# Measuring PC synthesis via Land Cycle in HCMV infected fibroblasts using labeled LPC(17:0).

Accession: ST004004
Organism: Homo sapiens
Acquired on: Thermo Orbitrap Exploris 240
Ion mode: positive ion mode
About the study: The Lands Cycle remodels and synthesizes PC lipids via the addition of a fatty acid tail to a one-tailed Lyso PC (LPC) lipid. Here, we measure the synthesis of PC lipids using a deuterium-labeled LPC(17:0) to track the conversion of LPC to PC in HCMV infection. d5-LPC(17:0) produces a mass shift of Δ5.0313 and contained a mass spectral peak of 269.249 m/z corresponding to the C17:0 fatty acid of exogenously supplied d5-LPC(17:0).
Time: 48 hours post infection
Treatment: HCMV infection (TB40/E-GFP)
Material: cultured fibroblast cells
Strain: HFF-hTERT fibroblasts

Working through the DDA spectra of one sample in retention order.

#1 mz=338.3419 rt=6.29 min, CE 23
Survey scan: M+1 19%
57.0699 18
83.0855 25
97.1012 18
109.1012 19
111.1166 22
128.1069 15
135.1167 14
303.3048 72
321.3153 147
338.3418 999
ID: C22H44NO+; most likely C22H43NO as [M+H]+. No structure assigned. Class: Fatty Acyls.
Assigned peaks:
338.3418 C22H44NO+ (precursor)
321.3153 C22H41O+ loss of NH3
303.3048 C22H39+ loss of H2O + NH3
135.1167 C10H15+
128.1069 C7H14NO+
111.1166 C8H15+
109.1012 C8H13+
97.1012 C7H13+
83.0855 C6H11+
57.0699 C4H9+

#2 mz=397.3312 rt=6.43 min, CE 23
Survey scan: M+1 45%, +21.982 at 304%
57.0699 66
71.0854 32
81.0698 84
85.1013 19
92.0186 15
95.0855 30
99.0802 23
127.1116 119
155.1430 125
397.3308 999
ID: Composition C24H45O4+; not identified further. May be an in-source fragment.
Assigned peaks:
397.3308 C24H45O4+ (precursor)
155.1430 C10H19O+
127.1116 C8H15O+
99.0802 C6H11O+
95.0855 C7H11+
85.1013 C6H13+
81.0698 C6H9+
71.0854 C5H11+
57.0699 C4H9+

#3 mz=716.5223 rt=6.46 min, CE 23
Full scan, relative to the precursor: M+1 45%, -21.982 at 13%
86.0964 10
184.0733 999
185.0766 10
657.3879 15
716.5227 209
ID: C39H75NO8P+; most likely C39H74NO8P as [M+H]+. No structure assigned. Class: Glycerophospholipids.
Assigned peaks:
716.5227 C39H75NO8P+ (precursor)
184.0733 C5H15NO4P+

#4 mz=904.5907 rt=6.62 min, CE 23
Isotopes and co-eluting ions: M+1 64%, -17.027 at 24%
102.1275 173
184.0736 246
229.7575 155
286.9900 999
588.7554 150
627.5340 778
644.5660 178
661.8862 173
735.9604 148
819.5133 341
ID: Composition C47H87NO13P+; not identified further. Class: Glycerophospholipids.
Assigned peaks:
627.5340 C41H71O4+
184.0736 C5H15NO4P+

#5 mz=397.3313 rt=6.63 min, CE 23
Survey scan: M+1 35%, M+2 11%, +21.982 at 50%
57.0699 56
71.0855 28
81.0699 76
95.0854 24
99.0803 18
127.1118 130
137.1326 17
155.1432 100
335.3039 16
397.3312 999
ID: Composition C24H45O4+; not identified further. May be an in-source fragment.
Assigned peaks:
397.3312 C24H45O4+ (precursor)
155.1432 C10H19O+
137.1326 C10H17+
127.1118 C8H15O+
99.0803 C6H11O+
95.0854 C7H11+
81.0699 C6H9+
71.0855 C5H11+
57.0699 C4H9+

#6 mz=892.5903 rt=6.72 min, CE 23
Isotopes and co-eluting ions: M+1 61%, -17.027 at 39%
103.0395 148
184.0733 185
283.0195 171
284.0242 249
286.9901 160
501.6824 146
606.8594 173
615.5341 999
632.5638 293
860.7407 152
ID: The ion is best explained as C46H87NO13P+.
Assigned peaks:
615.5341 C40H71O4+
184.0733 C5H15NO4P+
103.0395 C4H7O3+

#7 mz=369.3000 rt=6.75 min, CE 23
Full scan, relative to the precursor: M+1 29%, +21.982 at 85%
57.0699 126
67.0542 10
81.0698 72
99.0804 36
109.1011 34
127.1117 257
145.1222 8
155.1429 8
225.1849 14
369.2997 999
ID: Composition C22H41O4+; not identified further. Class: Fatty Acyls.
Assigned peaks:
369.2997 C22H41O4+ (precursor)
225.1849 C14H25O2+ loss of C8H16O2
127.1117 C8H15O+
109.1011 C8H13+
99.0804 C6H11O+
81.0698 C6H9+
57.0699 C4H9+

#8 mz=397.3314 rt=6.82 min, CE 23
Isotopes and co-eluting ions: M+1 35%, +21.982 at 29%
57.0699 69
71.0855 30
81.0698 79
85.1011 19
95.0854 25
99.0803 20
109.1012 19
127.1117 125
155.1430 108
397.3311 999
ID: Composition C24H45O4+; not identified further. Class: Fatty Acyls. May be an in-source fragment.
Assigned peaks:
397.3311 C24H45O4+ (precursor)
155.1430 C10H19O+
127.1117 C8H15O+
109.1012 C8H13+
99.0803 C6H11O+
95.0854 C7H11+
85.1011 C6H13+
81.0698 C6H9+
71.0855 C5H11+
57.0699 C4H9+

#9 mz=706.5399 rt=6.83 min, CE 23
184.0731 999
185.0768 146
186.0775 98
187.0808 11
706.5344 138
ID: C38H77NO8P+; most likely C38H76NO8P as [M+H]+. No structure assigned. Class: Glycerophospholipids.
Assigned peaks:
706.5344 C38H77NO8P+ (precursor)
184.0731 C5H15NO4P+

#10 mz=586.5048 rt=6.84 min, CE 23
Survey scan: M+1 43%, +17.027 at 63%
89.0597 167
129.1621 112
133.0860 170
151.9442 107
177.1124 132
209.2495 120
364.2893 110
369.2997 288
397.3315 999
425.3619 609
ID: Best ion formula, uncertain: C34H68NO6+.
Assigned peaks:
425.3619 C26H49O4+ loss of C8H19NO2
397.3315 C24H45O4+ loss of C10H23NO2
369.2997 C22H41O4+

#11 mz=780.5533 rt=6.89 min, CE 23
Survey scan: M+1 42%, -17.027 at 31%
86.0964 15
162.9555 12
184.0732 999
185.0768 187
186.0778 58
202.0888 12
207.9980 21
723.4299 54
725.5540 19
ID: [M+H]+ of PC 36:5, C44H78NO8P (rule-based lipid annotation).
Assigned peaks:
184.0732 C5H15NO4P+

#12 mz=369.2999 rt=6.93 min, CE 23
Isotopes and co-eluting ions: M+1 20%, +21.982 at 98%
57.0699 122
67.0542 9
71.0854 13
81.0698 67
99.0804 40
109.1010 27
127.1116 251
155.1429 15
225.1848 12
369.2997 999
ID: Composition C22H41O4+; not identified further. Class: Fatty Acyls. May be an in-source fragment.
Assigned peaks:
369.2997 C22H41O4+ (precursor)
225.1848 C14H25O2+ loss of C8H16O2
155.1429 C10H19O+
127.1116 C8H15O+
109.1010 C8H13+
99.0804 C6H11O+
81.0698 C6H9+
71.0854 C5H11+
57.0699 C4H9+

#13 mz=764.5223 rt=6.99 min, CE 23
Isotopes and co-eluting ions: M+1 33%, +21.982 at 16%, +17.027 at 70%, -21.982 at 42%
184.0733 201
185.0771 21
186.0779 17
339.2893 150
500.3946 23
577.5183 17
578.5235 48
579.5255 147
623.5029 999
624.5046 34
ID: Composition C43H75NO8P+; not identified further. Class: Glycerophospholipids.
Assigned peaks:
623.5029 C41H67O4+ loss of C2H8NO4P
339.2893 C21H39O3+
184.0733 C5H15NO4P+

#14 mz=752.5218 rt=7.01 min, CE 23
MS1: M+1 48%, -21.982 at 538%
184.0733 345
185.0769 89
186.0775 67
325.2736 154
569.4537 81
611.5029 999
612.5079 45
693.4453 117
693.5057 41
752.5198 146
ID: Composition C42H75NO8P+; not identified further. Class: Glycerophospholipids.
Assigned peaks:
752.5198 C42H75NO8P+ (precursor)
611.5029 C40H67O4+ loss of C2H8NO4P
569.4537 C30H66O7P+ loss of C12H9NO
325.2736 C20H37O3+
184.0733 C5H15NO4P+

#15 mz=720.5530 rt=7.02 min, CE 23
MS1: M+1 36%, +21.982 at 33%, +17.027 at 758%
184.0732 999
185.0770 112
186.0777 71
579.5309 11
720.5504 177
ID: Lipid PC 31:0 (C39H78NO8P, [M+H]+); chains and positions are not fixed.
Assigned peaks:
720.5504 C39H79NO8P+ (precursor)
184.0732 C5H15NO4P+

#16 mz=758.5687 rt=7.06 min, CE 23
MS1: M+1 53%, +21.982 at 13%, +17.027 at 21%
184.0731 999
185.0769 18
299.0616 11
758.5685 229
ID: C42H81NO8P+; most likely C42H80NO8P as [M+H]+. No structure assigned. Class: Glycerophospholipids.
Assigned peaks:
758.5685 C42H81NO8P+ (precursor)
184.0731 C5H15NO4P+

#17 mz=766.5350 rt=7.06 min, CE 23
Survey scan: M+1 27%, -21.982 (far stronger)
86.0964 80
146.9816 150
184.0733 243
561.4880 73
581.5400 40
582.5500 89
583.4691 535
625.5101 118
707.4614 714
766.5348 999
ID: Composition C41H78NNaO8P+; not identified further. Class: Glycerophospholipids.
Assigned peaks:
766.5348 C41H78NNaO8P+ (precursor)
707.4614 C38H69NaO8P+ loss of C3H9N
561.4880 C36H65O4+
146.9816 C2H5NaO4P+
86.0964 C5H12N+

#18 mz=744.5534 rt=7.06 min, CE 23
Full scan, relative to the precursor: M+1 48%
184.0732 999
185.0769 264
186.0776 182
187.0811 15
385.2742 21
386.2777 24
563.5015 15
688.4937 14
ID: Composition C41H79NO8P+; not identified further. Class: Glycerophospholipids.
Assigned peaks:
184.0732 C5H15NO4P+

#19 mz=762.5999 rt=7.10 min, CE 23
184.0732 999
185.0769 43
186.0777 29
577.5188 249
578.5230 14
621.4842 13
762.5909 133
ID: Lipid: PC 34:0 (C42H84NO8P, [M+H]+).
Assigned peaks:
577.5188 C37H69O4+ loss of C5H16NO4P
184.0732 C5H15NO4P+

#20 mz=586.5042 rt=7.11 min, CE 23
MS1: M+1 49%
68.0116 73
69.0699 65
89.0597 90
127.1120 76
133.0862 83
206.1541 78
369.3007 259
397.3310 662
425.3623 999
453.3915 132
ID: C34H68NO6+; most likely C34H64O6 as [M+NH4]+. No structure assigned. Class: Glycerolipids.
Assigned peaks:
425.3623 C26H49O4+ loss of C8H19NO2
397.3310 C24H45O4+ loss of C10H23NO2
369.3007 C22H41O4+
206.1541 C13H20NO+
127.1120 C8H15O+
69.0699 C5H9+

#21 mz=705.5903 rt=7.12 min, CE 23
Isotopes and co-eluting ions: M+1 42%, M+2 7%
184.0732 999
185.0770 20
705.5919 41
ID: Composition C39H82N2O6P+; not identified further. Class: Sphingolipids.
Assigned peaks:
705.5919 C39H82N2O6P+ (precursor)
184.0732 C5H15NO4P+

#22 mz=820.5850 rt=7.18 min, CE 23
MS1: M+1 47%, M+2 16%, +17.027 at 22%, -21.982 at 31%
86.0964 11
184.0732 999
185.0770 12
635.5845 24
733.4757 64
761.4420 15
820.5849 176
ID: Composition C47H83NO8P+; not identified further. Class: Glycerophospholipids.
Assigned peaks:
820.5849 C47H83NO8P+ (precursor)
184.0732 C5H15NO4P+

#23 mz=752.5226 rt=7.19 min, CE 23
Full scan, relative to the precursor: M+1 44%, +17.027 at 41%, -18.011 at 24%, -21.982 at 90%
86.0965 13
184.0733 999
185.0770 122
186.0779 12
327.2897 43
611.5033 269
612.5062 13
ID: Composition C42H75NO8P+; not identified further. Class: Glycerophospholipids.
Assigned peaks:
611.5033 C40H67O4+ loss of C2H8NO4P
327.2897 C20H39O3+
184.0733 C5H15NO4P+

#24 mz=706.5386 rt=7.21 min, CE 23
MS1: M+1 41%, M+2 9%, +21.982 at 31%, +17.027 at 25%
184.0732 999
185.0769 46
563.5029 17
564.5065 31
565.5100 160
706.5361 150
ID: [M+H]+ of PC 30:0, C38H76NO8P (rule-based lipid annotation).
Assigned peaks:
706.5361 C38H77NO8P+ (precursor)
184.0732 C5H15NO4P+

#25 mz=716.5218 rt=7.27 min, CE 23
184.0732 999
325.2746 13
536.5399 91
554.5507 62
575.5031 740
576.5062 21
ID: Composition C39H75NO8P+; not identified further. Class: Glycerophospholipids.
Assigned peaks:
575.5031 C37H67O4+ loss of C2H8NO4P
554.5507 C35H72NO3+ loss of C4H3O5P
536.5399 C35H70NO2+ loss of C4H5O6P
184.0732 C5H15NO4P+

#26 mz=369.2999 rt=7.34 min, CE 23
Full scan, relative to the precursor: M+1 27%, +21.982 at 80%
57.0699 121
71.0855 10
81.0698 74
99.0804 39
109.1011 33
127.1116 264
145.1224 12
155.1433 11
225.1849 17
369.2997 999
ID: Composition C22H41O4+; not identified further. Class: Fatty Acyls. May be an in-source fragment.
Assigned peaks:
369.2997 C22H41O4+ (precursor)
225.1849 C14H25O2+ loss of C8H16O2
155.1433 C10H19O+
145.1224 C8H17O2+
127.1116 C8H15O+
109.1011 C8H13+
99.0804 C6H11O+
81.0698 C6H9+
57.0699 C4H9+

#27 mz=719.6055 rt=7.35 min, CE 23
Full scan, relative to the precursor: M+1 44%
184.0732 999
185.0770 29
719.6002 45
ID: Lipid SM 35:0;O2 (C40H83N2O6P, [M+H]+); chains and positions are not fixed.
Assigned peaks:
719.6002 C40H84N2O6P+ (precursor)
184.0732 C5H15NO4P+

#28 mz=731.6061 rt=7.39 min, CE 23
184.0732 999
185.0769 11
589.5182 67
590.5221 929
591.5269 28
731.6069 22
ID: Composition C41H84N2O6P+; not identified further.
Assigned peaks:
731.6069 C41H84N2O6P+ (precursor)
184.0732 C5H15NO4P+

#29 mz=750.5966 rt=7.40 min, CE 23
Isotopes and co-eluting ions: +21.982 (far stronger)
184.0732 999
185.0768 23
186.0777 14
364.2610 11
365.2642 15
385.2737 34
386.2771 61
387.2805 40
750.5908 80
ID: No annotation.

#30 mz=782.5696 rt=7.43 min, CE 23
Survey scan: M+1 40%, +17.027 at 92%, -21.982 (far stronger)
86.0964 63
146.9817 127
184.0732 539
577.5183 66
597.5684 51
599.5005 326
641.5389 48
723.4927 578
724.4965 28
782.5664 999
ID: Composition C42H82NNaO8P+; not identified further. Class: Glycerophospholipids.
Assigned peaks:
782.5664 C42H82NNaO8P+ (precursor)
723.4927 C39H73NaO8P+ loss of C3H9N
599.5005 C37H68NaO4+ loss of C5H14NO4P
577.5183 C37H69O4+
146.9817 C2H5NaO4P+
86.0964 C5H12N+

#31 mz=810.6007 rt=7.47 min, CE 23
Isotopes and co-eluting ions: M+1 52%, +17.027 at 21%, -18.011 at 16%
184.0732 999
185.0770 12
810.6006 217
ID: C46H85NO8P+; most likely C46H84NO8P as [M+H]+. No structure assigned. Class: Glycerophospholipids.
Assigned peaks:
810.6006 C46H85NO8P+ (precursor)
184.0732 C5H15NO4P+

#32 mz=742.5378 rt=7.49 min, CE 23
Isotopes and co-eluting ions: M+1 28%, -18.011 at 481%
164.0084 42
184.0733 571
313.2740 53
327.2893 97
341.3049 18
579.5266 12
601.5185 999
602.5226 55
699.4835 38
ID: Composition C41H77NO8P+; not identified further. Class: Glycerophospholipids.
Assigned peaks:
601.5185 C39H69O4+ loss of C2H8NO4P
327.2893 C20H39O3+
313.2740 C19H37O3+
184.0733 C5H15NO4P+

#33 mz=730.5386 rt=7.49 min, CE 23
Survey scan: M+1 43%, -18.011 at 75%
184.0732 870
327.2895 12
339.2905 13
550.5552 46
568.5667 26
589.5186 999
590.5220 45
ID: Composition C40H77NO8P+; not identified further. Class: Glycerophospholipids.
Assigned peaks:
589.5186 C38H69O4+ loss of C2H8NO4P
550.5552 C36H72NO2+ loss of C4H5O6P
184.0732 C5H15NO4P+

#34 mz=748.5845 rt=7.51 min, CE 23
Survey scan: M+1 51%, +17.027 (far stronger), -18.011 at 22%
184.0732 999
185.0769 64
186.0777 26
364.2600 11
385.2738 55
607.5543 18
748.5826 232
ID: Fragments are those of a phosphatidylcholine. Mass fits PC 33:0, C41H82NO8P, as [M+H]+.
Assigned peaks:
748.5826 C41H83NO8P+ (precursor)
385.2738 C25H37O3+
184.0732 C5H15NO4P+

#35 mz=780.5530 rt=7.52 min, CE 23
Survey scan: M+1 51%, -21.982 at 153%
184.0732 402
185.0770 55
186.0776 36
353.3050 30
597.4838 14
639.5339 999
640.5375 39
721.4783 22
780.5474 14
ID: Composition C44H79NO8P+; not identified further. Class: Glycerophospholipids.
Assigned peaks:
780.5474 C44H79NO8P+ (precursor)
639.5339 C42H71O4+ loss of C2H8NO4P
184.0732 C5H15NO4P+

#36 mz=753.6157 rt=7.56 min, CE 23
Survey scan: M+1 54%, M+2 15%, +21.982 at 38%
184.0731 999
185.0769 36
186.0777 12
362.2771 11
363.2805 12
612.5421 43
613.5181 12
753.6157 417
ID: No confident match or formula.

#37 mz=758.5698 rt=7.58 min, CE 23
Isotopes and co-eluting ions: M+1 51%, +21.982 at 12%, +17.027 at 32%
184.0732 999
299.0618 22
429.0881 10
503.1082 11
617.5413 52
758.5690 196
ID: PC 34:2, C42H80NO8P, [M+H]+; phosphatidylcholine by its class-specific fragments.
Assigned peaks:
758.5690 C42H81NO8P+ (precursor)
184.0732 C5H15NO4P+

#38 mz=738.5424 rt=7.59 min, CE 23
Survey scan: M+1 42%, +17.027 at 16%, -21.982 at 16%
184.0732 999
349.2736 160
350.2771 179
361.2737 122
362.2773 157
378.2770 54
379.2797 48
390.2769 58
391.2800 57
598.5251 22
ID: ether phosphatidylcholine; PC O-34:5; C42H76NO7P; [M+H]+.
Assigned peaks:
390.2769 C20H41NO4P+
378.2770 C19H41NO4P+
361.2737 C23H37O3+
349.2736 C22H37O3+
184.0732 C5H15NO4P+
